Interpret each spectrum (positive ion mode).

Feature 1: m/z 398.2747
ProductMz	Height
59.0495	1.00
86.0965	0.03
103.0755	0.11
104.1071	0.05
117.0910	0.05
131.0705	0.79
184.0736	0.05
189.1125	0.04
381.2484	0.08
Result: Fragments: 131.0705 C6H11O3+, 59.0495 C3H7O+. Ion formula C18H40NO8+; adduct and structure open. Class: Organooxygen compounds. It comes off at 2.6 min.

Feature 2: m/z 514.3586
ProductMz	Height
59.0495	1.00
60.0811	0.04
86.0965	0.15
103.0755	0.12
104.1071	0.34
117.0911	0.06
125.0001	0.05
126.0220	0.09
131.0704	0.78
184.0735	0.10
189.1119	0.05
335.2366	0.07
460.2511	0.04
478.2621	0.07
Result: Fragment formulas: 131.0704 C6H11O3+, 117.0911 C6H13O2+, 103.0755 C5H11O2+, 59.0495 C3H7O+. Ion formula C24H52NO10+; adduct and structure open. It comes off at 2.7 min.

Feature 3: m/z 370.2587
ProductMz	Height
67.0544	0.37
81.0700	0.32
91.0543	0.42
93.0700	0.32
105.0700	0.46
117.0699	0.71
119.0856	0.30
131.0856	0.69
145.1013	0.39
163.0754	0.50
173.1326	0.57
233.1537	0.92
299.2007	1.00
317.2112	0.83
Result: Fragments: 317.2112 C20H29O3+, 299.2007 C20H27O2+, 173.1326 C13H17+, 163.0754 C10H11O2+, 131.0856 C10H11+, 117.0699 C9H9+. Prostaglandin E2, CCCCCC(O)C=CC1C(O)CC(=O)C1CC=CCCCC(=O)O or a close isomer (C20H32O5, [M+NH4]+). Class: Fatty Acyls. It comes off at 2.7 min.
Chance of each structure for C20H32O5 [M+NH4]+: Prostaglandin E2, CCCCCC(O)C=CC1C(O)CC(=O)C1CC=CCCCC(=O)O 34%; PGI2, CCCCCC(O)C=CC1C(O)CC2OC(=CCCCC(=O)O)CC21 6%; CCCCCC=CCC(O)C=CC1C(=O)CC(O)C1CCCC(=O)O 6%; CCCCC(O)CC=CC1C(O)CC(=O)C1CC=CCCCC(=O)O 4%; CCCCCC(O)C=CC1C(O)CC2OCC(=CCCCC(=O)O)C21 3%; other 47%

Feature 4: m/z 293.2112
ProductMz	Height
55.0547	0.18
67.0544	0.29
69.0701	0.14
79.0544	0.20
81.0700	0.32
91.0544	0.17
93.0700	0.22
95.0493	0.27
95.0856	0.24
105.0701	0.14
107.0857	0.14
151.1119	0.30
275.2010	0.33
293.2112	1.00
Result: Main product ions: 275.2010 C18H27O2+, 151.1119 C10H15O+, 81.0700 C6H9+. Ion formula C18H29O3+; adduct and structure open. Class: Fatty Acyls. It comes off at 2.6 min.

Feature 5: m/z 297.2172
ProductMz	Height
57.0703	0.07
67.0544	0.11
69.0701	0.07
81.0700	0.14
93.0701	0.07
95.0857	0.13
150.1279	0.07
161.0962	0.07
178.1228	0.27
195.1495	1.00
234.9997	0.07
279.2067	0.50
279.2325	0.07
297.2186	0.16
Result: Fragments: 279.2067 C16H27N2O2+, 195.1495 C11H19N2O+. Ion formula C16H29N2O3+; adduct and structure open. It comes off at 2.7 min.

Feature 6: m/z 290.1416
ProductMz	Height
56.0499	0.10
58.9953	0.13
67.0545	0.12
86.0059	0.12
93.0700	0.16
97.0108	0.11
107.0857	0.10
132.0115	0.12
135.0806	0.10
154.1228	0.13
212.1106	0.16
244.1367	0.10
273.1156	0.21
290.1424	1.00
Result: Fragments: 273.1156 C13H21O4S+, 93.0700 C7H9+. Likely formula C13H23NO4S ([M+H]+, ion C13H24NO4S+). Class: Carboxylic acids and derivatives. It comes off at 2.5 min.
Chance of each structure for C13H23NO4S [M+H]+: COC(=O)CCCCCCCC1NC(C(=O)O)CS1 (in silico) 19%; other 81%

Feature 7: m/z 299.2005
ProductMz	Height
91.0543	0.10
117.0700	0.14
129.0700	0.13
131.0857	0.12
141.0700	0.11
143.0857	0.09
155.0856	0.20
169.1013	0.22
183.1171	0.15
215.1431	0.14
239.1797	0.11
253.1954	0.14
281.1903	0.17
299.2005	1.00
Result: Fragments: 281.1903 C20H25O+, 183.1171 C14H15+, 169.1013 C13H13+, 155.0856 C12H11+. Ion formula C20H27O2+; adduct and structure open. It comes off at 2.6 min.

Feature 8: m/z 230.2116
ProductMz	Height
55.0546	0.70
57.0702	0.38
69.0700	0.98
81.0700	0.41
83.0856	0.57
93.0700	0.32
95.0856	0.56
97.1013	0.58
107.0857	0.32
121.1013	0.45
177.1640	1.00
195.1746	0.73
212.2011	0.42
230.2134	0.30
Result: Fragment formulas: 195.1746 C13H23O+, 177.1640 C13H21+, 69.0700 C5H9+, 55.0546 C4H7+. Likely formula C13H27NO2 ([M+H]+, ion C13H28NO2+). Class: Fatty Acyls. It comes off at 2.7 min.
Chance of each structure for C13H27NO2 [M+H]+: NC(=O)CCCCCCCCCCCCO (in silico) 7%; 13-amino-tridecanoic acid, NCCCCCCCCCCCCC(=O)O 5%; 12-aminotridecanoic acid, CC(N)CCCCCCCCCCC(=O)O 5%; other 83%

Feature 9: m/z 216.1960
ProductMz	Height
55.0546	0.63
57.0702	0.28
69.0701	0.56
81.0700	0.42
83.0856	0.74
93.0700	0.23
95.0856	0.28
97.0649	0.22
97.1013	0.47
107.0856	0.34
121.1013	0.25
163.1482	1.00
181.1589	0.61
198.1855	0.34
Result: Fragments: 181.1589 C12H21O+, 163.1482 C12H19+, 97.1013 C7H13+, 83.0856 C6H11+, 69.0701 C5H9+, 55.0546 C4H7+. Ion formula C12H26NO2+; adduct and structure open. Class: Fatty Acyls. It comes off at 2.6 min.

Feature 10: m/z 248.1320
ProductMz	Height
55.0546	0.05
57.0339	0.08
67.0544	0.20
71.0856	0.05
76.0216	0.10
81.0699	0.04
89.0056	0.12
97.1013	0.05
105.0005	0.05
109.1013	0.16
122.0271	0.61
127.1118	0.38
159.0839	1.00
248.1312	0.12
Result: Main product ions: 159.0839 C8H15OS+, 122.0271 C3H8NO2S+. Likely formula C11H21NO3S ([M+H]+, ion C11H22NO3S+). Class: Carboxylic acids and derivatives. It comes off at 2.4 min.
Chance of each structure for C11H21NO3S [M+H]+: CCCCCC(=O)CCSCC(N)C(=O)O (in silico) 16%; other 84%

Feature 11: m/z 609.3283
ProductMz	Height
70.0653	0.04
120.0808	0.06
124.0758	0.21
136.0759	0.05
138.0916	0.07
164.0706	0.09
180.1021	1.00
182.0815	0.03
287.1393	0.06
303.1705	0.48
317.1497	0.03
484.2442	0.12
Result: Fragments: 484.2442 C26H34N3O6+, 303.1705 C17H23N2O3+, 180.1021 C10H14NO2+, 124.0758 C7H10NO+. Likely formula C33H44N4O7 ([M+H]+, ion C33H45N4O7+). Class: Tetrapyrroles and derivatives. It comes off at 2.6 min.
Chance of each structure for C33H44N4O7 [M+H]+: CCC1=C(C)C(Cc2[nH]c(Cc3[nH]c(CC4NC(=O)C(C)=C4CCO)c(C)c3CCC(=O)O)c(CCC(=O)O)c2C)NC1=O 30%; CC=C1C(=O)NC(Cc2[nH]c(Cc3[nH]c(=CC4NC(=O)C(C)C4CC)c(=CO)c3CCC(=O)O)c(CCC(=O)O)c2C)C1C 5%; other 65%

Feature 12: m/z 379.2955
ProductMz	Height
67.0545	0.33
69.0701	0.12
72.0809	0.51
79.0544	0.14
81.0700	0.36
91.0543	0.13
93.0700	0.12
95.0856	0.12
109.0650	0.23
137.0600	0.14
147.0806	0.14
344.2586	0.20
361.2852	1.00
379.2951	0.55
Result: Fragments: 361.2852 C22H37N2O2+, 72.0809 C4H10N+. Likely formula C22H38N2O3 ([M+H]+, ion C22H39N2O3+). It comes off at 2.7 min.

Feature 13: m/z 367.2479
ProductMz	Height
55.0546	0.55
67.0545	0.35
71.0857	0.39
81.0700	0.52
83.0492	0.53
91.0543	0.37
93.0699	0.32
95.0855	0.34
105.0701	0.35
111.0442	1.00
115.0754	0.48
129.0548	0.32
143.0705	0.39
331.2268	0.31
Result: Ion formula C21H35O5+; adduct and structure open. Another ion of the same compound would help confirm this. It comes off at 2.7 min.

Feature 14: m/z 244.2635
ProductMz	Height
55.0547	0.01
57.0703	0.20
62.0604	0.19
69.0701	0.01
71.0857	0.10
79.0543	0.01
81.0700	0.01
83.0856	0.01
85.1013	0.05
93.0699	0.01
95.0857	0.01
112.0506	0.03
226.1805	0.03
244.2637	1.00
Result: Fragments: 62.0604 C2H8NO+, 57.0703 C4H9+. Ion formula C15H34NO+; adduct and structure open. It comes off at 2.7 min.

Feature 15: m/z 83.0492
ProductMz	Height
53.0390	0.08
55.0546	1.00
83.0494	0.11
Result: Fragment formulas: 55.0546 C4H7+, 53.0390 C4H5+. Ion formula C5H7O+; adduct and structure open. May be an in-source fragment. It comes off at 2.6 min.

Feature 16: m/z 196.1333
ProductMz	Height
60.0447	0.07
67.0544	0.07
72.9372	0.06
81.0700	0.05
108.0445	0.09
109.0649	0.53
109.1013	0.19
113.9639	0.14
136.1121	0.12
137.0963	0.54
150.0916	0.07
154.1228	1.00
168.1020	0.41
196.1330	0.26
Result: Fragment formulas: 168.1020 C9H14NO2+, 154.1228 C9H16NO+, 137.0963 C9H13O+, 109.0649 C7H9O+. Ion formula C11H18NO2+; adduct and structure open. It comes off at 2.6 min.

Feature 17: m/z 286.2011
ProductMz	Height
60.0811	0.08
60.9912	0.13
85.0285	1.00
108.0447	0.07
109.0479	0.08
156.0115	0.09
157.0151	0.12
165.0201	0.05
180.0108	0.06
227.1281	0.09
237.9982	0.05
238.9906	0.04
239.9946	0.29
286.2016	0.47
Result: Fragments: 227.1281 C12H19O4+, 108.0447 C6H6NO+, 85.0285 C4H5O2+, 60.9912 CHO3+, 60.0811 C3H10N+. CAR 8:1, C15H27NO4, [M+H]+; acylcarnitine by its class-specific fragments. It comes off at 2.5 min.

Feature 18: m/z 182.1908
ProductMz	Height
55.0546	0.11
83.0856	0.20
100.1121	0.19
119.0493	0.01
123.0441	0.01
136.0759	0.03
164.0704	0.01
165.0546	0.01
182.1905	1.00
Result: Assigned ions: 100.1121 C6H14N+, 83.0856 C6H11+, 55.0546 C4H7+. Ion formula C12H24N+; adduct and structure open. Class: Organonitrogen compounds. It comes off at 2.4 min.

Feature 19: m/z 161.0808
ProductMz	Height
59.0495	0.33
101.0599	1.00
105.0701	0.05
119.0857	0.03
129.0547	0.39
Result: Fragments: 129.0547 C6H9O3+, 101.0599 C5H9O2+, 59.0495 C3H7O+. Likely formula C7H12O4 ([M+H]+, ion C7H13O4+). It comes off at 2.5 min.
Chance of each structure for C7H12O4 [M+H]+: Dimethyl glutarate, COC(=O)CCCC(=O)OC 37%; Methyl hexanedioate, COC(=O)CCCCC(=O)O 4%; dimethyl 2-methylbutanedioate, COC(=O)CC(C)C(=O)OC 3%; other 56%

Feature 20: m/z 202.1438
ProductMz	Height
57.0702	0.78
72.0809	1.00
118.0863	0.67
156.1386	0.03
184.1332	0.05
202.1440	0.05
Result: Main product ions: 72.0809 C4H10N+, 57.0702 C4H9+. Likely formula C10H19NO3 ([M+H]+, ion C10H20NO3+). Class: Carboxylic acids and derivatives. It comes off at 2.5 min.
Chance of each structure for C10H19NO3 [M+H]+: 3-methyl-2-(2-methylbutanoylamino)butanoic acid, CCC(C)C(=O)NC(C(=O)O)C(C)C (in silico) 7%; CC(C)CC(=O)NC(C(=O)O)C(C)C 4%; other 89%

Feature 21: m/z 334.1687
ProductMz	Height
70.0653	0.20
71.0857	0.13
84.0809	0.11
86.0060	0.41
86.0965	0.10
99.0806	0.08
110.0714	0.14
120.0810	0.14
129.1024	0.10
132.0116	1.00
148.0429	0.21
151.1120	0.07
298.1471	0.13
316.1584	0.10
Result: Best ion formula, uncertain: C15H28NO5S+. Another ion of the same compound would help confirm this. It comes off at 2.4 min.

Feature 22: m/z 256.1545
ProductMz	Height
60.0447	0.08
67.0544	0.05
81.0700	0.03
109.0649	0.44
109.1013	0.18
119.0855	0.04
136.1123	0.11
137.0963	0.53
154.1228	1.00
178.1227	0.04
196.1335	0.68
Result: Ion formula C13H22NO4+; adduct and structure open. It comes off at 2.5 min.

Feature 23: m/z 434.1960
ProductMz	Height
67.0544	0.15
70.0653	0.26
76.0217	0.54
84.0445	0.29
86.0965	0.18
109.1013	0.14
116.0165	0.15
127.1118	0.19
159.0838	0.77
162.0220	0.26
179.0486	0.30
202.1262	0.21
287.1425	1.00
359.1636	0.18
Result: Assigned ions: 287.1425 C13H23N2O3S+, 159.0838 C8H15OS+. Likely formula C18H31N3O7S ([M+H]+, ion C18H32N3O7S+). Class: Carboxylic acids and derivatives. It comes off at 2.4 min.
Chance of each structure for C18H31N3O7S [M+H]+: CCCCCC(=O)CCSCC(NC(=O)CCC(N)C(=O)O)C(=O)NCC(=O)O (in silico) 21%; other 79%

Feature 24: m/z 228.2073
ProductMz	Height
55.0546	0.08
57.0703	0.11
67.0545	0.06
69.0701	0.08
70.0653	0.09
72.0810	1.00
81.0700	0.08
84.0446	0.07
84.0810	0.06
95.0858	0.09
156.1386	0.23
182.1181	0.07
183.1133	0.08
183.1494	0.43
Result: Assigned ions: 183.1494 C10H19N2O+, 156.1386 C9H18NO+, 95.0858 C7H11+, 72.0810 C4H10N+, 70.0653 C4H8N+, 57.0703 C4H9+. Ion formula C12H26N3O+; adduct and structure open. It comes off at 2.6 min.

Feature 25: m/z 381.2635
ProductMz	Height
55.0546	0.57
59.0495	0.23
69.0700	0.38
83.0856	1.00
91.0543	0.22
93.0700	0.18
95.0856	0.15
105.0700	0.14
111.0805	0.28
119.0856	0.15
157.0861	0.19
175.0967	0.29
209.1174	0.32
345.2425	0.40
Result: Fragment formulas: 345.2425 C22H33O3+, 83.0856 C6H11+, 69.0700 C5H9+, 55.0546 C4H7+. Ion formula C22H37O5+; adduct and structure open. Class: Fatty Acyls. It comes off at 2.6 min.

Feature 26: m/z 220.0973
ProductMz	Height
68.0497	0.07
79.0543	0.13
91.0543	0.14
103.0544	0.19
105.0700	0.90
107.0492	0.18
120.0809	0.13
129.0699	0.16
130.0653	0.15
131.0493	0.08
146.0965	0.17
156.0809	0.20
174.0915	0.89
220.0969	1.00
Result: Fragment formulas: 174.0915 C11H12NO+, 156.0809 C11H10N+, 105.0700 C8H9+. Ion formula C12H14NO3+; adduct and structure open. Class: Carboxylic acids and derivatives. It comes off at 2.4 min.

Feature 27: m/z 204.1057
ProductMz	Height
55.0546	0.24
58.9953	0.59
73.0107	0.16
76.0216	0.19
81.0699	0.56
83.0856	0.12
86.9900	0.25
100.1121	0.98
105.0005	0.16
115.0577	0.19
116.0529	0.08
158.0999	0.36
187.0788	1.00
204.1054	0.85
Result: Fragment formulas: 187.0788 C9H15O2S+, 158.0999 C8H16NS+, 100.1121 C6H14N+, 86.9900 C3H3OS+, 81.0699 C6H9+, 58.9953 C2H3S+. Likely formula C9H17NO2S ([M+H]+, ion C9H18NO2S+). Class: Carboxylic acids and derivatives. It comes off at 2.4 min.
Chance of each structure for C9H17NO2S [M+H]+: 2-pentyl-1,3-thiazolidine-4-carboxylic acid, CCCCCC1NC(C(=O)O)CS1 27%; 2-pentan-2-yl-1,3-thiazolidine-4-carboxylic acid, CCCC(C)C1NC(C(=O)O)CS1 12%; CC(C)CCC1NC(C(=O)O)CS1 (in silico) 4%; CCC(C)CC1NC(C(=O)O)CS1 (in silico) 3%; other 54%

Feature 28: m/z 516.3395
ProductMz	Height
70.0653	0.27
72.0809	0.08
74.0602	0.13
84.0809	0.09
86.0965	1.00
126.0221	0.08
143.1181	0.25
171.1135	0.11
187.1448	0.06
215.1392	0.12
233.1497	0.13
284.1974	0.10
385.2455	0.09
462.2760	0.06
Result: Likely formula C24H45N5O7 ([M+H]+, ion C24H46N5O7+). Class: Carboxylic acids and derivatives. It comes off at 2.5 min.

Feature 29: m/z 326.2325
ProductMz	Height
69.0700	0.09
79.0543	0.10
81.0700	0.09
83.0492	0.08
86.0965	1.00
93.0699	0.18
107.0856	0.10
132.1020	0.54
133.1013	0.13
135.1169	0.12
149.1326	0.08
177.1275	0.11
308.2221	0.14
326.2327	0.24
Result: Assigned ions: 308.2221 C18H30NO3+, 135.1169 C10H15+, 133.1013 C10H13+, 132.1020 C6H14NO2+, 93.0699 C7H9+, 86.0965 C5H12N+. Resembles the [M+H]+ spectrum of JA-L-Ile (CCC=CCC1C(=O)CCC1CC(=O)NC(C(=O)O)C(C)CC, m/z 324.2169); the precursor differs by +H2. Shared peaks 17, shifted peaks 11. Likely C18H31NO4, observed as [M+H]+. The formula is firmer than the structure. It comes off at 2.7 min.

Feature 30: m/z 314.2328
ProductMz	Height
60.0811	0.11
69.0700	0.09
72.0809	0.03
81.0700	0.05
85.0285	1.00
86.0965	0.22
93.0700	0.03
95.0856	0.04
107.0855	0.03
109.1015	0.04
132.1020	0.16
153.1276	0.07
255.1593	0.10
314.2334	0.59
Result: Assigned ions: 255.1593 C14H23O4+, 132.1020 C6H14NO2+, 86.0965 C5H12N+, 85.0285 C4H5O2+, 69.0700 C5H9+, 60.0811 C3H10N+. Lipid: CAR 10:1 (C17H31NO4, [M+H]+). The chain is known only by its carbons and double bonds. It comes off at 2.6 min.

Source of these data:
Source: Mus musculus
Acquired on: Q Exactive
Setting: 5 cm from anus
Health: Chagas disease
Time: 12 days post infection
Method: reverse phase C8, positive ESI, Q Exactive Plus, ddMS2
Material: large intestine tissue
Treatment: Trypanosoma cruzi infection
Title: Mice GIMap Large-Intestine Positive
